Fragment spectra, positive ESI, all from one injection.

spec = Spectrum(spectrum=1, parent_mz=404.2071, precursor_charge="1+", peak_list=[(404.2057, 15.37, "precursor"), (387.1796, 100.00, "C22H27O6+ (loss of NH3)"), (267.1220, 15.39, "C14H19O5+"), (147.0637, 6.51, "C6H11O4+"), (129.0538, 4.49, "C6H9O3+"), (121.0640, 28.98, "C8H9O+"), (105.0701, 35.42, "C8H9+")])
ID: C22H30NO6+; most likely C22H26O6 as [M+NH4]+. No structure assigned. Elutes at 32 s.
Possible structures for C22H26O6 [M+NH4]+ (probability): Cc1ccc(C2OC3COC(c4ccc(C)cc4)OC3C(C(O)CO)O2)cc1 (47%) | Cc1cccc(C2OC3COC(c4cccc(C)c4)OC3C(C(O)CO)O2)c1 (6%) | Cc1ccccc1C1OC2COC(c3ccccc3C)OC2C(C(O)CO)O1 (5%) | Cc1ccc(C2OCC(C3OC(c4ccc(C)cc4)OC3C(O)CO)O2)cc1 (4%) | something else (38%)

spec = Spectrum(spectrum=2, parent_mz=526.2916, precursor_charge="1+", peak_list=[(526.2931, 100.00, "precursor"), (508.2779, 14.26, "C27H43NO6P+ (loss of H2O)"), (488.3542, 8.26), (488.2981, 56.15), (478.3188, 12.70), (478.2900, 27.12), (471.2728, 9.80, "C24H42NO6P+•"), (467.2729, 10.59), (425.3412, 7.74), (425.2313, 8.15), (415.2079, 5.65), (385.2716, 30.66, "C25H37O3+"), (337.2726, 43.19, "C21H37O3+"), (309.1688, 14.54), (291.1564, 9.04, "C17H23O4+"), (249.1104, 77.39, "C14H17O4+"), (233.1181, 7.62, "C14H17O3+"), (231.1012, 15.15, "C14H15O3+"), (177.1266, 6.68, "C12H17O+"), (141.0907, 3.71, "C8H13O2+"), (135.0792, 4.98, "C9H11O+"), (133.0636, 28.71, "C9H9O+")])
ID: Level 3: LPE 22:6 | C27H44NO7P | [M+H]+. Elutes at 79 s.

spec = Spectrum(spectrum=3, parent_mz=520.3396, precursor_charge="1+", peak_list=[(520.3359, 100.00, "precursor"), (518.6744, 2.18), (502.3269, 18.05, "C26H49NO6P+ (loss of H2O)"), (184.0724, 46.66, "C5H15NO4P+"), (124.9992, 2.26, "C2H6O4P+"), (104.1074, 6.80, "C5H14NO+")])
ID: Level 3: LPC 18:2 | C26H50NO7P | [M+H]+. Double-bond position and branching are not determined. Elutes at 81 s.

spec = Spectrum(spectrum=4, parent_mz=478.2921, precursor_charge="1+", peak_list=[(478.2894, 100.00, "precursor"), (469.3896, 10.50), (469.3269, 2.91), (460.2792, 17.91, "C23H43NO6P+ (loss of H2O)"), (433.3666, 10.94), (417.2364, 1.69, "C21H38O6P+ (loss of C2H7NO)"), (415.3562, 6.98), (367.3536, 2.77), (349.1569, 1.74), (337.2744, 41.41, "C21H37O3+"), (306.2771, 4.55, "C20H36NO+"), (291.2314, 3.70, "C19H31O2+"), (263.2380, 6.57, "C18H31O+"), (216.0637, 1.98), (175.1476, 2.13, "C13H19+"), (163.1471, 1.98, "C12H19+"), (155.0108, 2.01, "C3H8O5P+"), (149.1335, 2.65), (133.0957, 2.38), (62.0618, 5.22)])
ID: lysophosphatidylethanolamine; LPE 18:2; C23H44NO7P; [M+H]+. The chain is known only by its carbons and double bonds. Elutes at 88 s.

spec = Spectrum(spectrum=5, parent_mz=468.3878, precursor_charge="1+", peak_list=[(468.3881, 88.33, "precursor"), (451.3623, 22.61, "C24H51O7+ (loss of NH3)"), (283.1743, 100.00, "C12H27O7+"), (177.1112, 12.51), (133.0853, 38.48), (89.0600, 10.14)])
ID: C24H54NO7+; most likely C24H50O7 as [M+NH4]+. No structure assigned. Elutes at 98 s.
Possible structures for C24H50O7 [M+NH4]+ (probability): Hexaethylene glycol monododecyl ether, CCCCCCCCCCCCOCCOCCOCCOCCOCCOCCO (45%) | CCCCCCCCCCC(C)OCCOCCOCCOCCOCCOCCO (in silico) (4%) | CCCCCCCC(CCCC)OCCOCCOCCOCCOCCOCCO (3%) | something else (48%)

spec = Spectrum(spectrum=6, parent_mz=546.3563, precursor_charge="1+", peak_list=[(546.3551, 100.00, "precursor"), (528.3433, 4.92, "C28H51NO6P+ (loss of H2O)"), (522.3541, 21.30), (518.3199, 15.59, "C26H49NO7P+ (loss of C2H4)"), (459.2465, 11.58, "C23H40O7P+ (loss of C5H13N)"), (184.0730, 33.23, "C5H15NO4P+"), (104.1075, 3.18, "C5H14NO+")])
ID: Lipid: LPC 20:3 (C28H52NO7P, [M+H]+). Elutes at 99 s.

spec = Spectrum(spectrum=7, parent_mz=482.4045, precursor_charge="1+", peak_list=[(482.4019, 100.00, "precursor"), (480.3422, 20.30), (465.3767, 17.22, "C25H53O7+ (loss of NH3)"), (283.1747, 73.00, "C12H27O7+"), (177.1111, 7.60), (133.0852, 13.66), (89.0605, 6.76)])
ID: C25H56NO7+; most likely C25H52O7 as [M+NH4]+. No structure assigned. Likely class: Organooxygen compounds. Elutes at 122 s.
Possible structures for C25H52O7 [M+NH4]+ (probability): CCCCCCCCCCCCCOCCOCCOCCOCCOCCOCCO (22%) | CCCCCCCCCCCC(C)OCCOCCOCCOCCOCCOCCO (in silico) (10%) | something else (68%)

spec = Spectrum(spectrum=8, parent_mz=438.3788, precursor_charge="1+", peak_list=[(438.3770, 60.50, "precursor"), (421.3502, 31.88, "C23H49O6+ (loss of NH3)"), (239.1482, 100.00, "C10H23O6+"), (177.1111, 6.05), (133.0851, 24.89), (89.0602, 10.32)])
ID: C23H52NO6+; most likely C23H48O6 as [M+NH4]+. No structure assigned. Elutes at 130 s.
Possible structures for C23H48O6 [M+NH4]+ (probability): 2-[2-[2-[2-(2-tridecoxyethoxy)ethoxy]ethoxy]ethoxy]ethanol, CCCCCCCCCCCCCOCCOCCOCCOCCOCCO (20%) | CCCCCCCCCCCC(C)OCCOCCOCCOCCOCCO (in silico) (8%) | CC(C)CC(C)CCCC(C)CCOCCOCCOCCOCCOCCO (3%) | something else (69%)

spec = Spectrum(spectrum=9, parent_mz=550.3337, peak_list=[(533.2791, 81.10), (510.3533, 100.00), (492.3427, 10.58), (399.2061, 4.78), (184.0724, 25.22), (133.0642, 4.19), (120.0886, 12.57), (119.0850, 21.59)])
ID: Unassigned. Elutes at 130 s.

spec = Spectrum(spectrum=10, parent_mz=394.3510, precursor_charge="1+", peak_list=[(394.3512, 21.67, "precursor"), (377.3250, 41.94, "C21H45O5+ (loss of NH3)"), (355.2810, 10.99), (331.2147, 10.41), (313.2048, 9.34), (195.1217, 100.00, "C8H19O5+"), (177.1104, 5.31), (133.0860, 19.96), (89.0600, 9.87)])
ID: C21H48NO5+; most likely C21H44O5 as [M+NH4]+. No structure assigned. Elutes at 132 s.
Possible structures for C21H44O5 [M+NH4]+ (probability): 2-[2-[2-(2-tridecoxyethoxy)ethoxy]ethoxy]ethanol, CCCCCCCCCCCCCOCCOCCOCCOCCO (26%) | 2-[2-[2-[2-(11-methyldodecoxy)ethoxy]ethoxy]ethoxy]ethanol, CC(C)CCCCCCCCCCOCCOCCOCCOCCO (3%) | something else (71%)

spec = Spectrum(spectrum=11, parent_mz=496.4191, precursor_charge="1+", peak_list=[(496.4205, 100.00, "precursor"), (479.3931, 14.64, "C26H55O7+ (loss of NH3)"), (339.2195, 3.82), (283.1749, 75.83, "C12H27O7+"), (235.1486, 3.04), (177.1113, 8.56), (133.0853, 18.55), (89.0604, 6.05)])
ID: C26H58NO7+; most likely C26H54O7 as [M+NH4]+. No structure assigned. Elutes at 148 s.
Possible structures for C26H54O7 [M+NH4]+ (probability): 3,6,9,12,15,18-Hexaoxadotriacontan-1-ol, CCCCCCCCCCCCCCOCCOCCOCCOCCOCCOCCO (30%) | CCCCCCCCCCCCC(C)OCCOCCOCCOCCOCCOCCO (in silico) (7%) | something else (63%)

spec = Spectrum(spectrum=12, parent_mz=524.3697, precursor_charge="1+", peak_list=[(524.3694, 100.00, "precursor"), (522.6956, 2.47), (506.3602, 21.73, "C26H53NO6P+ (loss of H2O)"), (501.3748, 5.14), (496.4184, 3.92), (341.3044, 2.48, "C21H41O3+"), (283.1755, 1.70), (184.0731, 37.84, "C5H15NO4P+"), (124.9994, 2.00, "C2H6O4P+"), (104.1077, 7.34, "C5H14NO+")])
ID: LPC 18:0, C26H54NO7P, [M+H]+; lysophosphatidylcholine by its class-specific fragments. Branching and the place of the chain on the backbone are not determined. Elutes at 148 s.

spec = Spectrum(spectrum=13, parent_mz=452.3929, precursor_charge="1+", peak_list=[(452.3941, 68.70, "precursor"), (435.3668, 32.89, "C24H51O6+ (loss of NH3)"), (408.3689, 4.27), (391.3418, 6.22, "C22H47O5+ (loss of C2H7NO)"), (239.1488, 100.00, "C10H23O6+"), (195.1221, 7.76, "C8H19O5+"), (177.1120, 5.57), (133.0857, 22.89), (89.0601, 6.63)])
ID: C24H54NO6+; most likely C24H50O6 as [M+NH4]+. No structure assigned. Likely class: Organooxygen compounds. Elutes at 156 s.
Possible structures for C24H50O6 [M+NH4]+ (probability): CCCCCCCCCCCCCCOCCOCCOCCOCCOCCO (43%) | CCCCCCCCCCCCC(C)OCCOCCOCCOCCOCCO (in silico) (5%) | something else (52%)

spec = Spectrum(spectrum=14, parent_mz=376.3418, precursor_charge="1+", peak_list=[(376.3408, 6.13, "precursor"), (359.3138, 54.59, "C21H43O4+ (loss of NH3)"), (341.3043, 100.00, "C21H41O3+ (loss of H2O + NH3)"), (285.2776, 5.03, "C18H37O2+ (loss of C3H9NO2)"), (267.2672, 18.35, "C18H35O+")])
ID: C21H46NO4+; most likely C21H42O4 as [M+NH4]+. No structure assigned. Elutes at 222 s.

spec = Spectrum(spectrum=15, parent_mz=576.4977, precursor_charge="1+", peak_list=[(576.4954, 36.18, "precursor"), (559.4693, 37.79, "C36H63O4+ (loss of NH3)"), (541.4635, 4.14, "C36H61O3+ (loss of H2O + NH3)"), (436.3406, 100.00, "C26H46NO4+"), (413.2656, 68.36), (391.2830, 82.76, "C24H39O4+"), (279.2311, 41.80, "C18H31O2+"), (279.1581, 12.49, "C16H23O4+"), (191.0700, 4.10, "C11H11O3+"), (167.0326, 10.16, "C8H7O4+"), (149.0226, 36.43, "C8H5O3+")])
ID: Composition C36H66NO4+; not identified further. Elutes at 239 s.

spec = Spectrum(spectrum=16, parent_mz=430.3893, precursor_charge="1+", peak_list=[(430.3877, 100.00, "precursor"), (413.3662, 0.98), (412.3731, 0.99), (297.2778, 17.40, "C19H37O2+"), (174.1482, 16.35, "C9H20NO2+"), (156.1379, 5.06, "C9H18NO+")])
ID: C25H52NO4+; most likely C25H51NO4 as [M+H]+. No structure assigned. Elutes at 246 s.
Possible structures for C25H51NO4 [M+H]+ (probability): CCCCCCCCCCCCCCCC(=O)OC(C)CN(CC(C)O)CC(C)O (in silico) (17%) | something else (83%)

spec = Spectrum(spectrum=17, parent_mz=647.5105, precursor_charge="1+", peak_list=[(647.5108, 100.00, "precursor"), (350.3406, 11.99, "C23H44NO+"), (184.0726, 61.33, "C5H15NO4P+")])
ID: SM 30:1;O2, C35H71N2O6P, [M+H]+; sphingomyelin by its class-specific fragments. Only the total of carbons and double bonds is known. Elutes at 263 s.

spec = Spectrum(spectrum=18, parent_mz=673.5269, precursor_charge="1+", peak_list=[(673.5252, 100.00, "precursor"), (473.2205, 10.03), (436.3412, 12.18), (436.3071, 7.93), (417.1584, 33.30), (394.2979, 3.80), (391.2831, 8.06), (338.3418, 32.64, "C22H44NO+"), (321.3140, 4.53, "C22H41O+"), (184.0725, 78.81, "C5H15NO4P+"), (165.0296, 3.33), (149.0234, 4.95, "C8H5O3+")])
ID: Lipid: SM 32:2;O2 (C37H73N2O6P, [M+H]+). Sum composition; the individual chains are not resolved. Elutes at 273 s.

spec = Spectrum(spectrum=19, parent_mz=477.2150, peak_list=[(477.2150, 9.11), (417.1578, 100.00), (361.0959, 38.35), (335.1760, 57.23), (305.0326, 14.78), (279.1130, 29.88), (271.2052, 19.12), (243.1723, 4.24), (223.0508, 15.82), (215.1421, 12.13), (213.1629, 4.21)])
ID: No annotation. Elutes at 280 s.

spec = Spectrum(spectrum=20, parent_mz=621.3099, precursor_charge="1+", peak_list=[(621.3079, 100.00, "precursor"), (565.2470, 20.20, "C29H43O7P2+ (loss of C4H8)"), (509.1848, 30.93, "C25H35O7P2+"), (453.1223, 8.20, "C21H27O7P2+"), (433.1528, 2.05, "C19H31O7P2+"), (397.0592, 1.56, "C17H19O7P2+"), (335.1770, 5.47), (279.1142, 5.13), (271.2051, 3.62, "C19H27O+"), (223.0516, 5.00, "C11H12O3P+"), (215.1421, 1.44, "C15H19O+")])
ID: C33H51O7P2+; most likely C33H50O7P2 as [M+H]+. No structure assigned. Elutes at 281 s.
Possible structures for C33H50O7P2 [M+H]+ (probability): CC(C)(C)c1ccc(OP2OCC3(CO2)COP(=O)(Oc2ccc(C(C)(C)C)cc2C(C)(C)C)OC3)c(C(C)(C)C)c1 (30%) | CC(C)(C)c1ccc(OP2(=O)OCC3(CO2)COP(=O)(c2ccc(C(C)(C)C)cc2C(C)(C)C)OC3)c(C(C)(C)C)c1 (in silico) (4%) | something else (66%)

spec = Spectrum(spectrum=21, parent_mz=661.5239, precursor_charge="1+", peak_list=[(661.5257, 100.00, "precursor"), (621.3084, 41.21), (569.2407, 2.64), (565.2465, 14.54), (509.1848, 47.39), (453.1220, 17.16), (397.0591, 3.56), (335.1769, 4.75), (279.1144, 7.40), (271.2050, 4.19, "C19H27O+"), (223.0513, 7.74, "C11H12O3P+"), (184.0725, 59.91, "C5H15NO4P+")])
ID: Fragments are those of a sphingomyelin. Mass fits SM 31:1;O2, C36H73N2O6P, as [M+H]+. Only the total of carbons and double bonds is known. Elutes at 290 s.

spec = Spectrum(spectrum=22, parent_mz=445.3684, precursor_charge="1+", peak_list=[(445.3646, 100.00, "precursor"), (428.3751, 2.46), (427.3579, 4.43, "C29H47O2+ (loss of H2O)"), (417.3720, 7.90, "C28H49O2+ (loss of CO)"), (399.3630, 1.78, "C28H47O+ (loss of CH2O2)"), (385.3520, 1.40), (307.2980, 12.62, "C21H39O+"), (305.2153, 1.66), (289.2882, 7.50, "C21H37+"), (231.1373, 1.90, "C15H19O2+"), (221.1164, 3.45, "C13H17O3+"), (219.1352, 1.06), (217.1212, 1.23, "C14H17O2+"), (203.1058, 1.70, "C13H15O2+"), (193.0854, 4.47, "C11H13O3+"), (189.1268, 0.98, "C13H17O+"), (179.1050, 0.96, "C11H15O2+"), (177.1644, 1.51, "C13H21+"), (177.0911, 1.58, "C11H13O2+"), (167.0696, 1.77, "C9H11O3+"), (165.0899, 4.21, "C10H13O2+"), (165.0542, 3.06, "C9H9O3+"), (163.1468, 3.19, "C12H19+"), (151.0739, 1.68, "C9H11O2+"), (149.1325, 3.42, "C11H17+"), (139.0743, 17.13, "C8H11O2+"), (137.0590, 1.88, "C8H9O2+"), (135.1160, 2.01, "C10H15+")])
ID: Composition C29H49O3+; not identified further. Elutes at 306 s.

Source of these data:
Species: Homo sapiens
Material: plasma
Title: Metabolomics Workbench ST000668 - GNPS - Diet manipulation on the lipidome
